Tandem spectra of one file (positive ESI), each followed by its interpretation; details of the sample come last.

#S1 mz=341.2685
strong (>30%): 67.055 [C5H7+] 69.071 [C5H9+] 79.055 [C6H7+] 81.070 [C6H9+] 93.070 [C7H9+] 95.086 [C7H11+] 105.070 [C8H9+] 107.086 [C8H11+] 109.101 [C8H13+] 121.101 [C9H13+] 133.101 [C10H13+] 149.132 [C11H17+]
medium (5-30%): 55.055 [C4H7+] 83.086 [C6H11+] 119.086 [C9H11+] 123.117 [C9H15+] 135.117 [C10H15+] 305.247 [C20H33O2+ loss of 2 H2O]
Result: Composition C20H37O4+; not identified further. CE 27.5.

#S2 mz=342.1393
strong (>30%): 59.050 [C3H7O+] 69.034 [C4H5O+] 85.029 [C4H5O2+] 97.029 [C5H5O2+] 127.039 [C6H7O3+] 145.049 [C6H9O4+] 275.076 [C11H15O8+ loss of CH9NO2]
medium (5-30%): 57.034 [C3H5O+] 61.029 [C2H5O2+] 71.013 [C3H3O2+] 71.050 [C4H7O+] 73.029 [C3H5O2+] 81.034 [C5H5O+] 87.045 [C4H7O2+] 99.044 [C5H7O2+] 109.029 [C6H5O2+] 113.024 [C5H5O3+] 257.065 [C11H13O7+ loss of CH11NO3]
Result: Ion C12H24NO10+, likely [M+NH4]+ of C12H20O10; structure open. CE 27.5.
Candidates for C12H20O10 [M+NH4]+, with the chance of each: bis-fructose 2',1:2,1'-dianhydride, OCC1OC2(COC3(CO2)OC(CO)C(O)C3O)C(O)C1O 0.11 | OCC1OC(O)C(O)C(O)C1OC1OC2COC(C2O)C1O 0.10 | OCC1OC2OCC3(OCC(O)C(O)C3O)OC2C(O)C1O 0.10 | OCC1OC2OC3C(OC(CO)C(O)C3O)OC2C(O)C1O 0.10 | OCC1OC2OCC3(OC(CO)C(O)C3O)OC2C(O)C1O 0.09 | none of these 0.50

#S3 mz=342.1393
strong (>30%): 59.050 [C3H7O+] 69.034 [C4H5O+] 85.029 [C4H5O2+] 97.029 [C5H5O2+] 127.039 [C6H7O3+] 145.050 [C6H9O4+]
medium (5-30%): 57.034 [C3H5O+] 61.029 [C2H5O2+] 71.050 [C4H7O+] 73.029 [C3H5O2+] 81.034 [C5H5O+] 87.045 [C4H7O2+] 99.044 [C5H7O2+] 109.029 [C6H5O2+] 257.065 [C11H13O7+ loss of CH11NO3] 275.076 [C11H15O8+ loss of CH9NO2]
Result: Ion C12H24NO10+, likely [M+NH4]+ of C12H20O10; structure open. CE 27.5.
Candidates for C12H20O10 [M+NH4]+, with the chance of each: bis-fructose 2',1:2,1'-dianhydride, OCC1OC2(COC3(CO2)OC(CO)C(O)C3O)C(O)C1O 0.11 | OCC1OC(O)C(O)C(O)C1OC1OC2COC(C2O)C1O 0.10 | OCC1OC2OCC3(OCC(O)C(O)C3O)OC2C(O)C1O 0.10 | OCC1OC2OC3C(OC(CO)C(O)C3O)OC2C(O)C1O 0.10 | OCC1OC2OCC3(OC(CO)C(O)C3O)OC2C(O)C1O 0.09 | none of these 0.50

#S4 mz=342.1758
strong (>30%): 117.091 [C6H13O2+]
medium (5-30%): 57.034 [C3H5O+] 69.034 [C4H5O+] 71.050 [C4H7O+] 81.070 [C6H9+] 85.029 [C4H5O2+] 97.029 [C5H5O2+] 99.081 [C6H11O+] 109.065 [C7H9O+] 119.049 [C8H7O+] 127.075 [C7H11O2+] 147.044 [C9H7O2+] 163.096 [C7H15O4+]
weak (<5%): 61.029 [C2H5O2+] 71.086 [C5H11+] 180.123 [C7H18NO4+]
Result: Ion C13H28NO9+, likely [M+NH4]+ of C13H24O9; structure open. CE 27.5.

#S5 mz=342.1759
strong (>30%): 117.091 [C6H13O2+]
medium (5-30%): 57.034 [C3H5O+] 61.029 [C2H5O2+] 69.034 [C4H5O+] 71.086 [C5H11+] 81.070 [C6H9+] 85.029 [C4H5O2+] 97.029 [C5H5O2+] 99.081 [C6H11O+] 109.065 [C7H9O+] 127.076 [C7H11O2+] 147.044 [C9H7O2+] 163.096 [C7H15O4+]
weak (<5%): 71.050 [C4H7O+]
Result: Ion C13H28NO9+, likely [M+NH4]+ of C13H24O9; structure open. Class: Fatty Acyls. CE 27.5.

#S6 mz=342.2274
strong (>30%): 55.055 [C4H7+] 83.050 [C5H7O+] 289.180 [C18H25O3+ loss of 2 H2O + NH3]
medium (5-30%): 55.019 [C3H3O+] 67.055 [C5H7+] 79.055 [C6H7+] 81.034 [C5H5O+] 81.070 [C6H9+] 91.055 [C7H7+] 93.070 [C7H9+] 95.086 [C7H11+] 105.070 [C8H9+] 107.049 [C7H7O+] 117.070 [C9H9+] 119.086 [C9H11+] 135.080 [C9H11O+] 159.080 [C11H11O+] 193.122 [C12H17O2+]
Result: Ion C18H32NO5+, likely [M+NH4]+ of C18H28O5; structure open. CE 27.5.

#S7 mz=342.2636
strong (>30%): 67.055 [C5H7+] 79.055 [C6H7+] 81.070 [C6H9+] 91.055 [C7H7+] 275.200 [C18H27O2+ loss of CH9NO2] 307.226 [C19H31O3+ loss of H2O + NH3]
medium (5-30%): 55.055 [C4H7+] 69.070 [C5H9+] 93.070 [C7H9+] 95.086 [C7H11+] 105.070 [C8H9+] 107.049 [C7H7O+] 107.086 [C8H11+] 109.065 [C7H9O+] 119.086 [C9H11+] 131.085 [C10H11+] 133.101 [C10H13+] 147.117 [C11H15+]
Result: Ion C19H36NO4+, likely [M+NH4]+ of C19H32O4; structure open. CE 27.5.

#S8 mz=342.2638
strong (>30%): 55.055 [C4H7+] 67.055 [C5H7+] 79.055 [C6H7+] 81.070 [C6H9+] 91.054 [C7H7+] 93.070 [C7H9+] 95.086 [C7H11+] 105.070 [C8H9+] 107.086 [C8H11+] 109.102 [C8H13+] 117.070 [C9H9+] 119.086 [C9H11+] 121.101 [C9H13+] 133.101 [C10H13+] 145.101 [C11H13+] 149.096 [C10H13O+] 163.112 [C11H15O+] 275.201 [C18H27O2+ loss of CH9NO2]
Result: Ion C19H36NO4+, likely [M+NH4]+ of C19H32O4; structure open. CE 27.5.

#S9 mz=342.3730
strong (>30%): 342.372 [C22H48NO+ precursor]
medium (5-30%): 57.071 [C4H9+] 71.086 [C5H11+] 174.185 [C10H24NO+] 230.248 [C14H32NO+]
weak (<5%): 55.055 [C4H7+] 58.066 [C3H8N+] 62.061 [C2H8NO+] 67.055 [C5H7+] 72.081 [C4H10N+] 81.071 [C6H9+] 85.102 [C6H13+] 91.054 133.101 151.075 156.174 [C10H22N+] 212.237 [C14H30N+] 324.362 [C22H46N+ loss of H2O]
Result: Ion C22H48NO+, likely [M+H]+ of C22H47NO; structure open. Class: Organonitrogen compounds. CE 27.5.
Candidates for C22H47NO [M+H]+, with the chance of each: CCCCCCCCCCCCN(CCO)CCCCCCCC (in silico) 0.11 | none of these 0.89

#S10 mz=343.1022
strong (>30%): 119.049 [C8H7O+] 147.044 [C9H7O2+]
medium (5-30%): 91.055 [C7H7+]
weak (<5%): 163.039 [C9H7O3+]
Result: Composition C15H19O9+; not identified further. CE 27.5.

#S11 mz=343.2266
strong (>30%): 67.055 [C5H7+] 109.101 [C8H13+]
medium (5-30%): 55.055 [C4H7+] 69.071 [C5H9+] 71.050 [C4H7O+] 79.055 [C6H7+] 81.070 [C6H9+] 91.054 [C7H7+] 93.070 [C7H9+] 95.050 [C6H7O+] 95.086 [C7H11+] 105.070 [C8H9+] 107.086 [C8H11+] 117.070 [C9H9+] 119.086 [C9H11+] 135.080 [C9H11O+] 169.101 [C13H13+] 273.185 [C18H25O2+ loss of C4H6O]
Result: Composition C22H31O3+; not identified further. CE 27.5.

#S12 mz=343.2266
strong (>30%): 55.055 [C4H7+] 57.071 [C4H9+] 67.055 [C5H7+] 79.055 [C6H7+] 81.070 [C6H9+] 91.054 [C7H7+] 93.070 [C7H9+] 95.049 [C6H7O+] 95.086 [C7H11+] 105.070 [C8H9+] 107.086 [C8H11+]
medium (5-30%): 109.065 [C7H9O+] 109.101 [C8H13+] 119.086 [C9H11+] 121.101 [C9H13+] 123.081 [C8H11O+] 145.101 [C11H13+] 163.111 [C11H15O+]
Result: Composition C22H31O3+; not identified further. CE 27.5.

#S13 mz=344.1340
strong (>30%): 69.034 [C4H5O+] 85.029 [C4H5O2+] 97.029 [C5H5O2+] 119.049 [C8H7O+] 136.076 [C8H10NO+] 182.081 [C9H12NO3+]
medium (5-30%): 61.029 [C2H5O2+] 81.034 [C5H5O+] 83.050 [C5H7O+] 91.055 [C7H7+] 99.044 [C5H7O2+] 101.060 [C5H9O2+] 113.060 [C6H9O2+] 115.039 [C5H7O3+] 120.053 147.044 [C9H7O2+] 148.047 165.054 [C9H9O3+]
Result: Ion C15H22NO8+, likely [M+H]+ of C15H21NO8; structure open. Class: Carboxylic acids and derivatives. CE 27.5.
Candidates for C15H21NO8 [M+H]+, with the chance of each: beta-Glucopyranosyl-O-tyrosine, NC(Cc1ccc(OC2OC(CO)C(O)C(O)C2O)cc1)C(=O)O 0.26 | O=C(O)C(Cc1ccc(O)cc1)NC1OC(CO)C(O)C(O)C1O 0.24 | none of these 0.50

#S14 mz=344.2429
strong (>30%): 55.055 [C4H7+] 67.055 [C5H7+] 69.070 [C5H9+] 79.055 [C6H7+] 81.070 [C6H9+] 91.055 [C7H7+] 93.070 [C7H9+] 95.049 [C6H7O+] 95.086 [C7H11+] 105.070 [C8H9+] 107.085 [C8H11+] 119.086 [C9H11+]
medium (5-30%): 57.034 [C3H5O+] 71.013 [C3H3O2+] 81.034 [C5H5O+] 83.050 [C5H7O+] 123.080 [C8H11O+] 133.101 [C10H13+]
Result: Ion C18H34NO5+, likely [M+NH4]+ of C18H30O5; structure open. CE 27.5.

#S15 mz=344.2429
strong (>30%): 55.055 [C4H7+] 67.055 [C5H7+] 69.070 [C5H9+] 79.055 [C6H7+] 81.070 [C6H9+] 91.055 [C7H7+] 93.070 [C7H9+] 95.049 [C6H7O+] 95.086 [C7H11+] 105.070 [C8H9+] 107.085 [C8H11+] 119.086 [C9H11+]
medium (5-30%): 57.034 [C3H5O+] 71.013 [C3H3O2+] 81.034 [C5H5O+] 83.050 [C5H7O+] 123.080 [C8H11O+] 133.101 [C10H13+]
Result: Ion C18H34NO5+, likely [M+NH4]+ of C18H30O5; structure open. CE 27.5.

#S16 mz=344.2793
strong (>30%): 55.055 [C4H7+] 67.055 [C5H7+] 69.071 [C5H9+] 79.055 [C6H7+] 81.071 [C6H9+] 83.050 [C5H7O+] 91.055 [C7H7+] 93.070 [C7H9+] 95.086 [C7H11+] 105.070 [C8H9+] 107.086 [C8H11+] 277.215 [C18H29O2+ loss of CH9NO2]
medium (5-30%): 71.050 [C4H7O+] 88.076 95.049 [C6H7O+] 109.102 [C8H13+] 119.085 [C9H11+] 131.085 [C10H11+]
Result: Composition C19H38NO4+; not identified further. Class: Fatty Acyls. CE 27.5.

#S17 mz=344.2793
strong (>30%): 55.055 [C4H7+] 67.055 [C5H7+] 69.071 [C5H9+] 79.055 [C6H7+] 81.071 [C6H9+] 83.050 [C5H7O+] 91.055 [C7H7+] 93.070 [C7H9+] 95.086 [C7H11+] 105.070 [C8H9+] 107.086 [C8H11+] 277.215 [C18H29O2+ loss of CH9NO2]
medium (5-30%): 71.050 [C4H7O+] 88.076 95.049 [C6H7O+] 109.102 [C8H13+] 119.085 [C9H11+] 131.085 [C10H11+]
Result: Composition C19H38NO4+; not identified further. Class: Fatty Acyls. CE 27.5.

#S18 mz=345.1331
strong (>30%): 137.060 [C8H9O2+] 161.059 [C10H9O2+] 210.067 [C14H10O2+•] 221.059 225.091 [C15H13O2+] 253.085 [C16H13O3+ loss of C3H8O3] 285.111 [C17H17O4+ loss of C2H4O2] 327.122 [C19H19O5+ loss of H2O]
medium (5-30%): 165.070 [C13H9+] 177.091 [C11H13O2+] 182.073 [C13H10O+•] 193.065 [C14H9O+] 203.070 [C12H11O3+] 224.083 [C15H12O2+•] 238.062 [C15H10O3+•] 267.101 [C17H15O3+ loss of C2H6O3] 270.088 309.111
Result: Ion C19H21O6+, likely [M+H]+ of C19H20O6; structure open. CE 27.5.

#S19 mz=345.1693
strong (>30%): 137.060 [C8H9O2+] 177.091 [C11H13O2+]
medium (5-30%): 103.054 [C8H7+] 117.070 [C9H9+] 131.049 [C9H7O+] 151.075 [C9H11O2+] 163.075 [C10H11O2+] 195.101 [C11H15O3+]
weak (<5%): 91.055 [C7H7+] 122.036 221.117 [C13H17O3+]
Result: Composition C20H25O5+; not identified further. CE 27.5.

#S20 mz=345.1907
strong (>30%): 81.070 [C6H9+] 183.138 [C11H19O2+]
medium (5-30%): 69.034 [C4H5O+] 69.071 [C5H9+] 83.050 [C5H7O+] 85.029 [C4H5O2+] 85.066 [C5H9O+] 95.086 [C7H11+] 99.044 [C5H7O2+] 99.081 [C6H11O+] 109.065 [C7H9O+] 121.101 [C9H13+] 123.117 [C9H15+] 125.096 [C8H13O+] 139.112 [C9H15O+] 161.060 [C10H9O2+] 165.127 [C11H17O+] 285.112
Result: Ion C17H29O7+, likely [M+H]+ of C17H28O7; structure open. CE 27.5.

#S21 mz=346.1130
strong (>30%): 148.039 [C8H6NO2+] 166.050 [C8H8NO3+] 184.060 [C8H10NO4+]
Result: Composition C14H20NO9+; not identified further. CE 27.5.

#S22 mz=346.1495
strong (>30%): 85.029 [C4H5O2+] 121.065 [C8H9O+]
medium (5-30%): 57.034 [C3H5O+] 61.029 [C2H5O2+] 69.034 [C4H5O+] 81.034 [C5H5O+] 91.039 [C3H7O3+] 97.029 [C5H5O2+] 103.054 [C8H7+] 109.029 [C6H5O2+] 127.039 [C6H7O3+] 145.050 [C6H9O4+] 163.060 [C6H11O5+] 167.070 [C9H11O3+]
weak (<5%): 73.029 [C3H5O2+] 79.055 [C6H7+] 99.044 [C5H7O2+]
Result: Ion C15H24NO8+, likely [M+NH4]+ of C15H20O8; structure open. CE 27.5.
Candidates for C15H20O8 [M+NH4]+, with the chance of each: 3-phenyllactyl-glucose, O=C(OC1OC(CO)C(O)C(O)C1O)C(O)Cc1ccccc1 0.14 | O=C(O)C(Cc1ccccc1)OC1OC(CO)C(O)C(O)C1O (in silico) 0.06 | O=C(O)C(COC1OC(CO)C(O)C(O)C1O)c1ccccc1 0.03 | none of these 0.77

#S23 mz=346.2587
strong (>30%): 55.055 [C4H7+] 67.055 [C5H7+] 79.055 [C6H7+] 81.070 [C6H9+] 93.070 [C7H9+] 95.086 [C7H11+] 107.086 [C8H11+] 109.102 [C8H13+] 173.117 [C9H17O3+] 275.200 [C18H27O2+ loss of H9NO3]
medium (5-30%): 69.071 [C5H9+] 83.086 [C6H11+] 91.055 [C7H7+] 97.101 [C7H13+] 105.070 [C8H9+] 119.086 [C9H11+] 125.096 [C8H13O+] 195.138
Result: Ion C18H36NO5+, likely [M+NH4]+ of C18H32O5; structure open. Class: Fatty Acyls. CE 27.5.

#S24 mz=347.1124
strong (>30%): 137.060 [C8H9O2+] 299.091 [C17H15O5+ loss of CH4O2]
medium (5-30%): 91.055 [C7H7+] 119.049 [C8H7O+] 121.065 [C8H9O+] 122.036 [C7H6O2+•] 134.036 135.044 [C8H7O2+] 147.044 [C9H7O2+] 149.060 [C9H9O2+] 150.067 [C9H10O2+•] 153.070 162.067 178.026 181.049 [C9H9O4+] 181.065 193.049 [C10H9O4+] 329.102 [C18H17O6+ loss of H2O]
Result: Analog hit: methyl 4-[1,3-dihydroxy-1-(4-hydroxy-3-methoxyphenyl)propan-2-yl]oxy-3-methoxybenzoate | COC(=O)c1ccc(OC(CO)C(O)c2ccc(O)c(OC)c2)c(OC)c1 | [M+H-H2O]+ | delta -14.0157 | -CH2. 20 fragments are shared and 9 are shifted. That gives C18H19O7+. The scaffold is a hypothesis. CE 27.5.

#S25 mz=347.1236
strong (>30%): 137.060 [C8H9O2+] 283.107 [C16H15N2O3+ loss of CH2O2 + H2O] 299.091 311.102 [C17H15N2O4+ loss of 2 H2O] 329.112 [C17H17N2O5+ loss of H2O] 347.123 [C17H19N2O6+ precursor]
medium (5-30%): 122.036 [C7H6O2+•] 153.069 [C12H9+] 181.065 [C13H9O+] 199.087 [C12H11N2O+] 213.068 227.082 [C13H11N2O2+] 241.098 [C14H13N2O2+] 255.076 [C14H11N2O3+ loss of C3H8O3] 255.112 265.097 [C16H13N2O2+ loss of CH6O4] 269.092 [C15H13N2O3+ loss of C2H6O3] 293.091
Result: Ion C17H19N2O6+, likely [M+H]+ of C17H18N2O6; structure open. CE 27.5.

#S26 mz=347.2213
strong (>30%): 91.055 [C7H7+] 93.070 [C7H9+] 105.070 [C8H9+] 107.086 [C8H11+] 117.070 [C9H9+] 119.086 [C9H11+] 121.101 [C9H13+] 125.096 [C8H13O+] 131.085 [C10H11+] 143.085 [C11H11+] 145.101 [C11H13+] 159.117 [C12H15+] 173.096 [C12H13O+] 187.112 [C13H15O+] 293.189 [C21H25O+ loss of 3 H2O] 311.200 [C21H27O2+ loss of 2 H2O] 329.210 347.221 [C21H31O4+ precursor]
Result: Composition C21H31O4+; not identified further. CE 27.5.
Candidates for C21H30O4 [M+H]+, with the chance of each: CC(=O)C1CCC2C3=CC(=O)C4CC(O)C(O)CC4(C)C3CCC12C 0.14 | CC(=O)C1CCC2C3CC(O)C4=CC(=O)CC(O)C4(C)C3CCC12C 0.07 | CC(=O)C1CCC2C3C(=O)C=C4CC(O)CCC4(C)C3C(O)CC12C 0.05 | none of these 0.74

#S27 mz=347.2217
strong (>30%): 81.070 [C6H9+] 91.055 [C7H7+] 93.070 [C7H9+] 105.070 [C8H9+] 117.070 [C9H9+] 119.086 [C9H11+] 125.096 [C8H13O+] 131.086 [C10H11+] 133.101 [C10H13+] 143.086 [C11H11+] 145.101 [C11H13+] 159.117 [C12H15+] 173.096 [C12H13O+] 187.112 [C13H15O+] 293.188 311.200 [C21H27O2+ loss of 2 H2O] 329.211 [C21H29O3+ loss of H2O] 347.221 [C21H31O4+ precursor]
Result: Composition C21H31O4+; not identified further. CE 27.5.
Candidates for C21H30O4 [M+H]+, with the chance of each: CC(=O)C1CCC2C3=CC(=O)C4CC(O)C(O)CC4(C)C3CCC12C 0.14 | CC(=O)C1CCC2C3CC(O)C4=CC(=O)CC(O)C4(C)C3CCC12C 0.07 | CC(=O)C1CCC2C3C(=O)C=C4CC(O)CCC4(C)C3C(O)CC12C 0.05 | none of these 0.74

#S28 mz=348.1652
strong (>30%): 107.049 [C7H7O+]
medium (5-30%): 85.029 [C4H5O2+] 136.062 151.075 [C9H11O2+]
Result: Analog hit: 2-[4-(3-hydroxybutyl)phenoxy]-6-(hydroxymethyl)oxane-3,4,5-triol | CC(O)CCc1ccc(OC2OC(CO)C(O)C(O)C2O)cc1 | [M+NH4]+ | delta +1.9793 | +O -CH2. (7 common, 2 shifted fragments) Likely C15H22O8, observed as [M+NH4]+. The scaffold is a hypothesis. CE 27.5.

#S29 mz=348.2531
strong (>30%): 71.086 [C5H11+] 134.096 [C9H12N+] 302.247 [C20H32NO+ loss of CH2O2] 348.253 [C21H34NO3+ precursor]
medium (5-30%): 94.066 [C6H8N+] 99.081 [C6H11O+] 120.081 [C8H10N+] 148.112 [C10H14N+] 152.071 [C8H10NO2+] 162.128 [C11H16N+] 174.128 [C12H16N+] 188.143 [C13H18N+] 204.175 [C14H22N+] 208.133 [C12H18NO2+] 216.175 [C15H22N+] 246.184 250.180 [C15H24NO2+ loss of C6H10O] 260.199
Result: Composition C21H34NO3+; not identified further. CE 27.5.

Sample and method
Source given for the study: Alsophila spinulosa
Acquired on: Q Exactive
Study: Reference metabolome of Alsophila spinulosa, several tissues, redundant spectra removed
